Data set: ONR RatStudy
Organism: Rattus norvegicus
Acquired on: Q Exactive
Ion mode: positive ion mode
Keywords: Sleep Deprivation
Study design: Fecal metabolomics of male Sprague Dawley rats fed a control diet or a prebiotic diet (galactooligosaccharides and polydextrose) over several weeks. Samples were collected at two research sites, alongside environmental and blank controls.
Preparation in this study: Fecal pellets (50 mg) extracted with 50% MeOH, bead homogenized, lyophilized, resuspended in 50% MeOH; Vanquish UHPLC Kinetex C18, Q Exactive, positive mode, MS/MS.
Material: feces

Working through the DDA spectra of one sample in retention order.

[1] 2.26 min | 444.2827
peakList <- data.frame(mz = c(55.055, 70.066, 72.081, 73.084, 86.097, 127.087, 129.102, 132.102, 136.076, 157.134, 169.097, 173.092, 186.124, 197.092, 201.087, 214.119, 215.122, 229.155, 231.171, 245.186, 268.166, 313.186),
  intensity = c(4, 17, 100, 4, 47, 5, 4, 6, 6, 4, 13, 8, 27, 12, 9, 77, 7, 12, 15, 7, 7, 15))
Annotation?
Likely formula C20H37N5O6 ([M+H]+, ion C20H38N5O6+). (p = 0.97).
Fragment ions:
  m/z 313.186 C14H25N4O4+
  m/z 268.166 C13H22N3O3+
  m/z 245.186 C12H25N2O3+
  m/z 231.171 C11H23N2O3+
  m/z 229.155 C11H21N2O3+
  m/z 214.119 C9H16N3O3+
  m/z 201.087 C8H13N2O4+
  m/z 197.092 C9H13N2O3+
  m/z 186.124 C8H16N3O2+
  m/z 173.092 C7H13N2O3+
  m/z 169.097 C8H13N2O2+
  m/z 157.134 C8H17N2O+
  m/z 136.076 C8H10NO+
  m/z 132.102 C6H14NO2+
  m/z 129.102 C6H13N2O+
  m/z 127.087 C6H11N2O+
  m/z 86.097 C5H12N+
  m/z 72.081 C4H10N+
  m/z 70.066 C4H8N+

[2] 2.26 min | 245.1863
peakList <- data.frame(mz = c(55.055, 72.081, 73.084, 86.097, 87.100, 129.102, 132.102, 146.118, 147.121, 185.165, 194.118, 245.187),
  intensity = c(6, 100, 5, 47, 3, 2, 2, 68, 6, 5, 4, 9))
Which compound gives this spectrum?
Likely formula C12H24N2O3 ([M+H]+, ion C12H25N2O3+). Class: Carboxylic acids and derivatives. (p = 1.00).
Fragment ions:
  m/z 245.187 C12H25N2O3+ (precursor)
  m/z 185.165 C10H21N2O+
  m/z 146.118 C7H16NO2+
  m/z 86.097 C5H12N+
  m/z 72.081 C4H10N+
  m/z 55.055 C4H7+

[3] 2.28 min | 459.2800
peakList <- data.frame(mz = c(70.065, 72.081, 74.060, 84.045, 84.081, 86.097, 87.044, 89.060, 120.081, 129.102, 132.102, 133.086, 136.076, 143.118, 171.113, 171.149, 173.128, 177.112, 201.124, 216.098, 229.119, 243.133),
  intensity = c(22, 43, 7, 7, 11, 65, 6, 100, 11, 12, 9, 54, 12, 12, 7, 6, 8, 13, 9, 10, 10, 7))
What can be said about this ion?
Likely formula C21H38N4O7 ([M+H]+, ion C21H39N4O7+). (p = 0.91).
Fragment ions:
  m/z 243.133 C11H19N2O4+
  m/z 229.119 C10H17N2O4+
  m/z 216.098 C8H14N3O4+
  m/z 201.124 C9H17N2O3+
  m/z 177.112 C8H17O4+
  m/z 173.128 C8H17N2O2+
  m/z 171.149 C9H19N2O+
  m/z 171.113 C8H15N2O2+
  m/z 143.118 C7H15N2O+
  m/z 136.076 C8H10NO+
  m/z 133.086 C6H13O3+
  m/z 132.102 C6H14NO2+
  m/z 129.102 C6H13N2O+
  m/z 120.081 C8H10N+
  m/z 89.060 C4H9O2+
  m/z 87.044 C4H7O2+
  m/z 86.097 C5H12N+
  m/z 84.081 C5H10N+
  m/z 84.045 C4H6NO+
  m/z 74.060 C3H8NO+
  m/z 72.081 C4H10N+
  m/z 70.065 C4H8N+

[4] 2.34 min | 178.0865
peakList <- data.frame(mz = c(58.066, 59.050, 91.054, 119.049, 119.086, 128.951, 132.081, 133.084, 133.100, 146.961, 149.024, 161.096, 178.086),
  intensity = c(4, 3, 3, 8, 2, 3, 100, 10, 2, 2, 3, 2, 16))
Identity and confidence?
Likely formula C10H11NO2 ([M+H]+, ion C10H12NO2+). (p = 0.93).
Fragment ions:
  m/z 178.086 C10H12NO2+ (precursor)
  m/z 132.081 C9H10N+
  m/z 119.049 C8H7O+
Chance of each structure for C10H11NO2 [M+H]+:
  1,2,3,4-Tetrahydroisoquinoline-3-carboxylic acid, O=C(O)C1Cc2ccccc2CN1, p=0.11
  O=C(O)C1NCCc2ccccc21, p=0.03
  none of these, p=0.86

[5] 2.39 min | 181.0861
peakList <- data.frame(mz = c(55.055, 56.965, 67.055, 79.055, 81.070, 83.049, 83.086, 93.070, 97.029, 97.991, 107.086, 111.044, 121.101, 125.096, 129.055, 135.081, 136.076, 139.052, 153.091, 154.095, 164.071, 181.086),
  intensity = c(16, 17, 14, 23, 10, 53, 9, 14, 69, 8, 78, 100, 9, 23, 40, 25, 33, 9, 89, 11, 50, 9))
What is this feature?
Best ion formula, uncertain: C10H13O3+. (p = 0.73).
Fragment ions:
  m/z 181.086 C10H13O3+ (precursor)
  m/z 153.091 C9H13O2+
  m/z 135.081 C9H11O+
  m/z 129.055 C6H9O3+
  m/z 125.096 C8H13O+
  m/z 111.044 C6H7O2+
  m/z 107.086 C8H11+
  m/z 97.029 C5H5O2+
  m/z 93.070 C7H9+
  m/z 83.086 C6H11+
  m/z 83.049 C5H7O+
  m/z 81.070 C6H9+
  m/z 79.055 C6H7+
  m/z 67.055 C5H7+
  m/z 55.055 C4H7+

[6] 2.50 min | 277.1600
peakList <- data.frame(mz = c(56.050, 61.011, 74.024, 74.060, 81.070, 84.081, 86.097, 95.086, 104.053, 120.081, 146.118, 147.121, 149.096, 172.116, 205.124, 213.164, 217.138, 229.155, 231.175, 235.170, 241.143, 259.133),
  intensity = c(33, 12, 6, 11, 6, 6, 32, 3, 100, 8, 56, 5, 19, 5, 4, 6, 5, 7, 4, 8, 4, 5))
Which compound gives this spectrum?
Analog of Met-Leu (CSCCC(N)C(=O)NC(CC(C)C)C(=O)O); mass difference +14.0157, +CH2. Formula C12H24N2O3S, [M+H]+. The scaffold is a hypothesis.
Fragment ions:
  m/z 229.155 C11H21N2O3+
  m/z 217.138 C10H21N2OS+
  m/z 172.116 C9H18NS+
  m/z 146.118 C7H16NO2+
  m/z 120.081 C8H10N+
  m/z 104.053 C4H10NS+
  m/z 86.097 C5H12N+
  m/z 84.081 C5H10N+
  m/z 74.060 C3H8NO+
  m/z 61.011 C2H5S+
  m/z 56.050 C3H6N+

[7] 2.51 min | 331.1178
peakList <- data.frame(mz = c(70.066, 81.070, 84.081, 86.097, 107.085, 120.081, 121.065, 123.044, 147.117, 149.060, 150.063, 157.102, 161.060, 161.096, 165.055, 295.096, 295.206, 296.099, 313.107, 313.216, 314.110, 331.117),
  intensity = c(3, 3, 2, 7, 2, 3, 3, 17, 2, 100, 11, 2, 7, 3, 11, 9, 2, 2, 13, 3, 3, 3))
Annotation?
Likely formula C18H18O6 ([M+H]+, ion C18H19O6+). Class: Furanoid lignans. (p = 0.96).
Fragment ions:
  m/z 331.117 C18H19O6+ (precursor)
  m/z 313.107 C18H17O5+
  m/z 295.096 C18H15O4+
  m/z 165.055 C9H9O3+
  m/z 161.060 C10H9O2+
  m/z 149.060 C9H9O2+
  m/z 123.044 C7H7O2+
Chance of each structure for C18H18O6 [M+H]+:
  3,4-bis[(3,4-dihydroxyphenyl)methyl]oxolan-2-one, O=C1OCC(Cc2ccc(O)c(O)c2)C1Cc1ccc(O)c(O)c1, p=0.13
  O=C1OCC(Cc2cc(O)cc(O)c2)C1Cc1cc(O)cc(O)c1 (in silico), p=0.06
  none of these, p=0.81

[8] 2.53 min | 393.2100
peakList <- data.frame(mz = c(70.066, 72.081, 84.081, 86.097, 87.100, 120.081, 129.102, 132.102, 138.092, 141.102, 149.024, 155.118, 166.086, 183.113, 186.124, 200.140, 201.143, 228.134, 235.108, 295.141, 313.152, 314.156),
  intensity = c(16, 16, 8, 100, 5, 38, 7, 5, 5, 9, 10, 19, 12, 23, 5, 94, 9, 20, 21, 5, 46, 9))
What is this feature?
Likely formula C19H28N4O5 ([M+H]+, ion C19H29N4O5+). (p = 0.91).
Fragment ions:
  m/z 313.152 C13H21N4O5+
  m/z 295.141 C13H19N4O4+
  m/z 235.108 C12H15N2O3+
  m/z 228.134 C10H18N3O3+
  m/z 200.140 C9H18N3O2+
  m/z 186.124 C8H16N3O2+
  m/z 183.113 C9H15N2O2+
  m/z 166.086 C9H12NO2+
  m/z 155.118 C8H15N2O+
  m/z 149.024 C8H5O3+
  m/z 141.102 C7H13N2O+
  m/z 138.092 C8H12NO+
  m/z 132.102 C6H14NO2+
  m/z 129.102 C6H13N2O+
  m/z 120.081 C8H10N+
  m/z 86.097 C5H12N+
  m/z 84.081 C5H10N+
  m/z 72.081 C4H10N+
  m/z 70.066 C4H8N+

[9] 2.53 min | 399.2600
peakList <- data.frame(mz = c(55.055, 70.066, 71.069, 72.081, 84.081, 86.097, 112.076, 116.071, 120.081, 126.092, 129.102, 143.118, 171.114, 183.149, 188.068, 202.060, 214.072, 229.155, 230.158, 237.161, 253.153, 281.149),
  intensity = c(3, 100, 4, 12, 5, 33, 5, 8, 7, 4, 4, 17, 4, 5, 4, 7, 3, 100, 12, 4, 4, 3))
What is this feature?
Likely formula C19H34N4O5 ([M+H]+, ion C19H35N4O5+). (p = 0.96).
Fragment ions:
  m/z 229.155 C11H21N2O3+
  m/z 183.149 C10H19N2O+
  m/z 143.118 C7H15N2O+
  m/z 129.102 C6H13N2O+
  m/z 126.092 C7H12NO+
  m/z 120.081 C8H10N+
  m/z 116.071 C5H10NO2+
  m/z 112.076 C6H10NO+
  m/z 86.097 C5H12N+
  m/z 84.081 C5H10N+
  m/z 72.081 C4H10N+
  m/z 70.066 C4H8N+
Chance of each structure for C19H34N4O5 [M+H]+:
  CCC(C)C(NC(=O)CN)C(=O)NC(C(=O)N1CCCC1C(=O)O)C(C)CC (in silico), p=0.07
  CCC(C)C(NC(=O)CN)C(=O)NC(CC(C)C)C(=O)N1CCCC1C(=O)O (in silico), p=0.06
  none of these, p=0.87

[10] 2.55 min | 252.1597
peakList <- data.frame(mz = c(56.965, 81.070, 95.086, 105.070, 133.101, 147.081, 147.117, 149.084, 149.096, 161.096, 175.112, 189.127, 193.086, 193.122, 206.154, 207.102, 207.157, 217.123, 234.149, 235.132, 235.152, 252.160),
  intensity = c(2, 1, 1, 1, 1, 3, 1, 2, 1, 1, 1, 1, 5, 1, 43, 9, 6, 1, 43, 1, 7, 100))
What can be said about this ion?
Likely formula C14H21NO3 ([M+H]+, ion C14H22NO3+). (p = 0.88).
Fragment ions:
  m/z 252.160 C14H22NO3+ (precursor)
  m/z 234.149 C14H20NO2+
  m/z 207.102 C12H15O3+
  m/z 206.154 C13H20NO+
  m/z 193.086 C11H13O3+
  m/z 147.081 C10H11O+
Chance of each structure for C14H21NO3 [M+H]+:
  CC(C)CC(NCCc1ccc(O)cc1)C(=O)O, p=0.10
  8-(5-hydroxy-6-methyl-2-pyridinyl)octanoic acid, Cc1nc(CCCCCCCC(=O)O)ccc1O, p=0.06
  2-[(2-hydroxy-2-phenylethyl)amino]-4-methylpentanoic acid, CC(C)CC(NCC(O)c1ccccc1)C(=O)O, p=0.05
  none of these, p=0.79

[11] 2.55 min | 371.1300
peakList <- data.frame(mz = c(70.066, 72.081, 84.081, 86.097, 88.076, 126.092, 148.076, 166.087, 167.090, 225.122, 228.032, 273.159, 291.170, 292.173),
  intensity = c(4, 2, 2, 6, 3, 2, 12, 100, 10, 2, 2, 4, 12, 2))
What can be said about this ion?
No confident match or formula.

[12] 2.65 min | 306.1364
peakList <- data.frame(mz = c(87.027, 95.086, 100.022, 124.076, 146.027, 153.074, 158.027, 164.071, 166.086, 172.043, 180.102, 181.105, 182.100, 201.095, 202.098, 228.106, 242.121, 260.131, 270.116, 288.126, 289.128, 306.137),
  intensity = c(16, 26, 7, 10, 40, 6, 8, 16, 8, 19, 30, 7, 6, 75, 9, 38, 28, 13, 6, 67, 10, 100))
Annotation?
Likely formula C13H23NO5S ([M+H]+, ion C13H24NO5S+). Class: Carboxylic acids and derivatives. (p = 0.96).
Fragment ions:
  m/z 306.137 C13H24NO5S+ (precursor)
  m/z 288.126 C13H22NO4S+
  m/z 270.116 C13H20NO3S+
  m/z 260.131 C12H22NO3S+
  m/z 242.121 C12H20NO2S+
  m/z 228.106 C11H18NO2S+
  m/z 201.095 C10H17O2S+
  m/z 182.100 C10H16NS+
  m/z 180.102 C10H14NO2+
  m/z 172.043 C7H10NO2S+
  m/z 166.086 C9H12NO2+
  m/z 164.071 C9H10NO2+
  m/z 158.027 C6H8NO2S+
  m/z 153.074 C9H13S+
  m/z 146.027 C5H8NO2S+
  m/z 124.076 C7H10NO+
  m/z 100.022 C4H6NS+
  m/z 95.086 C7H11+
  m/z 87.027 C4H7S+

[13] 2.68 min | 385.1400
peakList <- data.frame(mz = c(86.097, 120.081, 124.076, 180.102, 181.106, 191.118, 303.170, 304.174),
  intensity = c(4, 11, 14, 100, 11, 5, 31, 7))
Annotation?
Unknown.

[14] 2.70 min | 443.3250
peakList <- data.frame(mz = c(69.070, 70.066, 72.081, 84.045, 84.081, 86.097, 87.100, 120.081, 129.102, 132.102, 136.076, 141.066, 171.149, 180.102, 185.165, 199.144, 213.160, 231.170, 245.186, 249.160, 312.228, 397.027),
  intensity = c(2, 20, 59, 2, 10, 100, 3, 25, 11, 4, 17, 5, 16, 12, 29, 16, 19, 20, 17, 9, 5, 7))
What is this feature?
Likely formula C22H42N4O5 ([M+H]+, ion C22H43N4O5+). Class: Polypeptides. (p = 0.98).
Fragment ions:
  m/z 312.228 C16H30N3O3+
  m/z 245.186 C12H25N2O3+
  m/z 231.170 C11H23N2O3+
  m/z 213.160 C11H21N2O2+
  m/z 199.144 C10H19N2O2+
  m/z 185.165 C10H21N2O+
  m/z 180.102 C10H14NO2+
  m/z 171.149 C9H19N2O+
  m/z 141.066 C6H9N2O2+
  m/z 136.076 C8H10NO+
  m/z 132.102 C6H14NO2+
  m/z 129.102 C6H13N2O+
  m/z 120.081 C8H10N+
  m/z 86.097 C5H12N+
  m/z 84.081 C5H10N+
  m/z 72.081 C4H10N+
  m/z 70.066 C4H8N+

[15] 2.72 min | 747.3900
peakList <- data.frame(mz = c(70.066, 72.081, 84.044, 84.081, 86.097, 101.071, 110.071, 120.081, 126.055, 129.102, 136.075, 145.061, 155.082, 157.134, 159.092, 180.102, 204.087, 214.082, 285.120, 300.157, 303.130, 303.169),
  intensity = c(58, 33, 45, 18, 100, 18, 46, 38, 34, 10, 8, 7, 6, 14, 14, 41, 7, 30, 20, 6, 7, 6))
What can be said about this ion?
Level 4: C30H59N4O17+.
Fragment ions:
  m/z 303.169 C17H23N2O3+
  m/z 300.157 C13H22N3O5+
  m/z 214.082 C8H12N3O4+
  m/z 204.087 C8H14NO5+
  m/z 180.102 C10H14NO2+
  m/z 159.092 C10H11N2+
  m/z 157.134 C8H17N2O+
  m/z 155.082 C7H11N2O2+
  m/z 145.061 C5H9N2O3+
  m/z 136.075 C8H10NO+
  m/z 129.102 C6H13N2O+
  m/z 126.055 C6H8NO2+
  m/z 120.081 C8H10N+
  m/z 110.071 C5H8N3+
  m/z 101.071 C4H9N2O+
  m/z 86.097 C5H12N+
  m/z 84.081 C5H10N+
  m/z 84.044 C4H6NO+
  m/z 72.081 C4H10N+
  m/z 70.066 C4H8N+

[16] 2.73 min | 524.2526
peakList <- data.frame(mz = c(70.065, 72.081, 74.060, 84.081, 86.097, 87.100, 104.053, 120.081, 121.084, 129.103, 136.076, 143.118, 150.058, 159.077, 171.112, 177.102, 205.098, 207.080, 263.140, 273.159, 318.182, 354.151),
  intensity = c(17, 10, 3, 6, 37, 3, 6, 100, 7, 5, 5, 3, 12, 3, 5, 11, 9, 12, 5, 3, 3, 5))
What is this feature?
Likely formula C24H37N5O6S ([M+H]+, ion C24H38N5O6S+). Class: Polypeptides. (p = 0.98).
Fragment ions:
  m/z 263.140 C14H19N2O3+
  m/z 205.098 C11H13N2O2+
  m/z 177.102 C10H13N2O+
  m/z 171.112 C8H15N2O2+
  m/z 150.058 C5H12NO2S+
  m/z 136.076 C8H10NO+
  m/z 129.103 C6H13N2O+
  m/z 120.081 C8H10N+
  m/z 104.053 C4H10NS+
  m/z 86.097 C5H12N+
  m/z 84.081 C5H10N+
  m/z 72.081 C4H10N+
  m/z 70.065 C4H8N+

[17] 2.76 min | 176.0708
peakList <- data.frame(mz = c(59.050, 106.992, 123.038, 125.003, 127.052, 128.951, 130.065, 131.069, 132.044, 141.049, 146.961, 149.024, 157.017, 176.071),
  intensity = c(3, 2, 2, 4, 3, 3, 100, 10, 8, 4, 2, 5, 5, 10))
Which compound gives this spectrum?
Likely formula C10H9NO2 ([M+H]+, ion C10H10NO2+). (p = 0.99).
Fragment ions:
  m/z 176.071 C10H10NO2+ (precursor)
  m/z 132.044 C8H6NO+
  m/z 130.065 C9H8N+
Chance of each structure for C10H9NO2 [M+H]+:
  Indole-3-acetic acid, O=C(O)Cc1c[nH]c2ccccc12, p=0.38
  1,4-dihydroquinoline-4-carboxylic acid, O=C(O)C1C=CNc2ccccc21, p=0.04
  2-(1H-isoindol-1-yl)acetic acid, O=C(O)CC1N=Cc2ccccc21, p=0.04
  none of these, p=0.54

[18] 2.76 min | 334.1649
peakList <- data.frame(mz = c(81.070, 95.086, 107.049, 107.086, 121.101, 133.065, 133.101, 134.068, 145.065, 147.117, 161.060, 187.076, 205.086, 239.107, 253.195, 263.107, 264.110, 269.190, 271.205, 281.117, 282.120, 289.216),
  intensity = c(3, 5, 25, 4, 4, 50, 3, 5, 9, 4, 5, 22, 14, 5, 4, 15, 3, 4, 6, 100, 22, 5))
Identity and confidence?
Likely formula C18H20O5 ([M+NH4]+, ion C18H24NO5+). (p = 0.98).
Fragment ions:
  m/z 281.117 C18H17O3+
  m/z 263.107 C18H15O2+
  m/z 239.107 C16H15O2+
  m/z 205.086 C12H13O3+
  m/z 187.076 C12H11O2+
  m/z 161.060 C10H9O2+
  m/z 145.065 C10H9O+
  m/z 133.065 C9H9O+
  m/z 107.049 C7H7O+
  m/z 95.086 C7H11+

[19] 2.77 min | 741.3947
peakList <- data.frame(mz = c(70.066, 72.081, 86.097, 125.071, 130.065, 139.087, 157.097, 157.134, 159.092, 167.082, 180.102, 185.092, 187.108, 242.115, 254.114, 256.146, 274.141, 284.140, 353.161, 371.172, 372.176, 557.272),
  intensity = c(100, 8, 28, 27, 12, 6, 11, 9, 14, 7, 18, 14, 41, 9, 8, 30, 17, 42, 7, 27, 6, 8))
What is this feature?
Likely formula C36H52N8O9 ([M+H]+, ion C36H53N8O9+). Class: Polypeptides. (p = 0.98).
Fragment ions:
  m/z 284.140 C16H18N3O2+
  m/z 256.146 C15H18N3O+
  m/z 187.108 C8H15N2O3+
  m/z 185.092 C8H13N2O3+
  m/z 180.102 C10H14NO2+
  m/z 167.082 C8H11N2O2+
  m/z 159.092 C10H11N2+
  m/z 157.134 C8H17N2O+
  m/z 157.097 C7H13N2O2+
  m/z 139.087 C7H11N2O+
  m/z 130.065 C9H8N+
  m/z 125.071 C6H9N2O+
  m/z 86.097 C5H12N+
  m/z 72.081 C4H10N+
  m/z 70.066 C4H8N+

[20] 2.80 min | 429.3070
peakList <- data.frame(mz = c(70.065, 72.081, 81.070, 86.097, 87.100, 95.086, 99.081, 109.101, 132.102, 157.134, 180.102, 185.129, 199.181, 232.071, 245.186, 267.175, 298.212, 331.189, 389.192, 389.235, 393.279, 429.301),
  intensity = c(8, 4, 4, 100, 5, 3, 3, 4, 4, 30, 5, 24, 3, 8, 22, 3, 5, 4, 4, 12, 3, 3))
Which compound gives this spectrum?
Likely formula C21H40N4O5 ([M+H]+, ion C21H41N4O5+). (p = 0.96).
Fragment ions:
  m/z 298.212 C15H28N3O3+
  m/z 245.186 C12H25N2O3+
  m/z 185.129 C9H17N2O2+
  m/z 180.102 C10H14NO2+
  m/z 157.134 C8H17N2O+
  m/z 86.097 C5H12N+
  m/z 81.070 C6H9+
  m/z 72.081 C4H10N+
  m/z 70.065 C4H8N+

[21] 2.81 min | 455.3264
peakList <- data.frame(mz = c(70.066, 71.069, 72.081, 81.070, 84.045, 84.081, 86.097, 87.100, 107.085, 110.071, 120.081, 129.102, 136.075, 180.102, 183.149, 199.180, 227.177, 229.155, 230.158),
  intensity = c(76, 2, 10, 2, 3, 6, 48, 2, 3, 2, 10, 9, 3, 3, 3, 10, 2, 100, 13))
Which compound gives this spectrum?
The ion is C23H43N4O5+. Class: Polypeptides. (p = 1.00).
Fragment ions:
  m/z 229.155 C11H21N2O3+
  m/z 199.180 C11H23N2O+
  m/z 129.102 C6H13N2O+
  m/z 120.081 C8H10N+
  m/z 86.097 C5H12N+
  m/z 84.081 C5H10N+
  m/z 72.081 C4H10N+
  m/z 70.066 C4H8N+

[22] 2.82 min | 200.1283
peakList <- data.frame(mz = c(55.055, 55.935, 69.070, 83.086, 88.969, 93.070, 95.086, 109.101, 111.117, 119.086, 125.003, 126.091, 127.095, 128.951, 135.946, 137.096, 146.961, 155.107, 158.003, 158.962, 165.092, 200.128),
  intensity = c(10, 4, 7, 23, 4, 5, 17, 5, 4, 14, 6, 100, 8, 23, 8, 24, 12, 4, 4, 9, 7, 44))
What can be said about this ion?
Likely formula C10H17NO3 ([M+H]+, ion C10H18NO3+). (p = 0.94).
Fragment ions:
  m/z 200.128 C10H18NO3+ (precursor)
  m/z 165.092 C10H13O2+
  m/z 137.096 C9H13O+
  m/z 126.091 C7H12NO+
  m/z 119.086 C9H11+
  m/z 109.101 C8H13+
  m/z 95.086 C7H11+
  m/z 93.070 C7H9+
  m/z 83.086 C6H11+
  m/z 69.070 C5H9+
  m/z 55.055 C4H7+

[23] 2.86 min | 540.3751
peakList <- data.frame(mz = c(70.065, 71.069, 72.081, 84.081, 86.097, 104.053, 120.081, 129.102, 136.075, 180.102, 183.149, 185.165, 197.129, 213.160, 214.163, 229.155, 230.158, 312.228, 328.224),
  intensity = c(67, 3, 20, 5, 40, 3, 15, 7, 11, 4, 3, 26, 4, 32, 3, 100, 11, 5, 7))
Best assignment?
Likely formula C27H49N5O6 ([M+H]+, ion C27H50N5O6+). (p = 0.99).
Fragment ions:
  m/z 328.224 C16H30N3O4+
  m/z 312.228 C16H30N3O3+
  m/z 229.155 C11H21N2O3+
  m/z 213.160 C11H21N2O2+
  m/z 185.165 C10H21N2O+
  m/z 136.075 C8H10NO+
  m/z 129.102 C6H13N2O+
  m/z 120.081 C8H10N+
  m/z 86.097 C5H12N+
  m/z 84.081 C5H10N+
  m/z 72.081 C4H10N+
  m/z 70.065 C4H8N+

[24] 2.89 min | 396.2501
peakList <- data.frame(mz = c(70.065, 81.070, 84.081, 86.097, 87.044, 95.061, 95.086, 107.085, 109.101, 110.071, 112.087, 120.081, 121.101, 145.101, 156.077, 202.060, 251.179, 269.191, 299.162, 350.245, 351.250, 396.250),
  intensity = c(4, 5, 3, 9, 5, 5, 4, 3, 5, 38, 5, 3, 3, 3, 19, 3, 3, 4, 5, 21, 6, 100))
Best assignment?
Likely formula C20H33N3O5 ([M+H]+, ion C20H34N3O5+). Class: Carboxylic acids and derivatives. (p = 0.92).
Fragment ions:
  m/z 396.250 C20H34N3O5+ (precursor)
  m/z 350.245 C19H32N3O3+
  m/z 299.162 C14H23N2O5+
  m/z 269.191 C19H25O+
  m/z 251.179 C19H23+
  m/z 156.077 C6H10N3O2+
  m/z 145.101 C11H13+
  m/z 121.101 C9H13+
  m/z 120.081 C8H10N+
  m/z 112.087 C5H10N3+
  m/z 110.071 C5H8N3+
  m/z 109.101 C8H13+
  m/z 107.085 C8H11+
  m/z 95.086 C7H11+
  m/z 95.061 C5H7N2+
  m/z 87.044 C4H7O2+
  m/z 86.097 C5H12N+
  m/z 84.081 C5H10N+
  m/z 81.070 C6H9+
  m/z 70.065 C4H8N+
Chance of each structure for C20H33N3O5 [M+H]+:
  O=C(O)CCCCCCCCCCCCC(=O)NC(Cc1cnc[nH]1)C(=O)O (in silico), p=0.15
  CCCCCCCCCCOC(=O)CCC(=O)NC(Cc1cnc[nH]1)C(=O)O (in silico), p=0.03
  none of these, p=0.82

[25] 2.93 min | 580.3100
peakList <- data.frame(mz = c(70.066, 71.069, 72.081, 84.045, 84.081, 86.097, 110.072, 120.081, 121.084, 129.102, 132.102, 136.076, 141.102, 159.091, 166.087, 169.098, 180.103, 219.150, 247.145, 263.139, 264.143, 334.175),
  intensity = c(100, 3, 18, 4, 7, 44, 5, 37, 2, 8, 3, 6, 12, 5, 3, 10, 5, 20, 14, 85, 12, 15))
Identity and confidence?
Likely formula C31H41N5O6 ([M+H]+, ion C31H42N5O6+). Class: Polypeptides. (p = 0.97).
Fragment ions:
  m/z 334.175 C17H24N3O4+
  m/z 263.139 C14H19N2O3+
  m/z 247.145 C14H19N2O2+
  m/z 219.150 C13H19N2O+
  m/z 180.103 C10H14NO2+
  m/z 169.098 C8H13N2O2+
  m/z 159.091 C10H11N2+
  m/z 141.102 C7H13N2O+
  m/z 136.076 C8H10NO+
  m/z 129.102 C6H13N2O+
  m/z 120.081 C8H10N+
  m/z 110.072 C5H8N3+
  m/z 86.097 C5H12N+
  m/z 84.081 C5H10N+
  m/z 84.045 C4H6NO+
  m/z 72.081 C4H10N+
  m/z 70.066 C4H8N+
Chance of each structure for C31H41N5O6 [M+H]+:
  CC(NC(=O)C(NC(=O)C(N)Cc1ccccc1)C(C)C)C(=O)N1CCCC1C(=O)NC(Cc1ccccc1)C(=O)O (in silico), p=0.20
  none of these, p=0.80
